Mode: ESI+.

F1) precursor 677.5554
125.0043 <2%> 184.0740 <24%>[C5H15NO4P+] 519.4993 <5%> 579.5301 <8%> 616.1794 <4%> 616.2075 <4%> 617.1573 <4%> 617.1968 <31%> 677.5559 <100%>[C37H78N2O6P+ precursor]
Call: SM 32:0;O2, C37H77N2O6P, [M+H]+; sphingomyelin by its class-specific fragments. Eluted at 5.4 min.

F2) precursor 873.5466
327.2911 <10%>[C20H39O3+] 613.5204 <100%>[C40H69O4+] 873.5525 <27%>[C46H82O13P+ precursor]
Call: [M+H]+ of PI 37:4, C46H81O13P. Eluted at 5.5 min.

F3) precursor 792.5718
339.2899 <100%>[C21H39O3+] 603.5377 <7%>[C39H71O4+] 757.5333 <11%>[C42H78O9P+] 775.5148 <3%> 775.5472 <17%>[C42H80O10P+] 775.5720 <3%> 792.5677 <21%>[C42H83NO10P+ precursor]
Call: Ion C42H83NO10P+, likely [M+NH4]+ of C42H79O10P; structure open. Likely class: Glycerophospholipids. Eluted at 5.5 min.

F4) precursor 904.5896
341.3066 <6%>[C21H41O3+] 627.5362 <100%>[C41H71O4+] 887.5649 <17%>[C47H84O13P+] 904.5969 <23%>[C47H87NO13P+ precursor]
Call: PI 38:4, C47H83O13P, [M+NH4]+; phosphatidylinositol by its class-specific fragments. Eluted at 5.8 min.

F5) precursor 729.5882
146.9819 <1%> 184.0736 <34%>[C5H15NO4P+] 524.4766 <2%> 546.4569 <4%> 670.4525 <8%> 729.5889 <100%>[C41H82N2O6P+ precursor]
Call: [M+H]+ of SM 36:2;O2, C41H81N2O6P. Eluted at 6.0 min.

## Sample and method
Organism or sample type: Homo sapiens
Sample: treatment: one hour after acute exercise; material: subcutaneous adipose tissue; method: QTOF positive mode
Dataset: Metabolomics Workbench ST000777 - GNPS - Metabolic Adaptations to Chronic and Acute Exercise in Overweight Adults (ATX-Study) preliminary data
MassIVE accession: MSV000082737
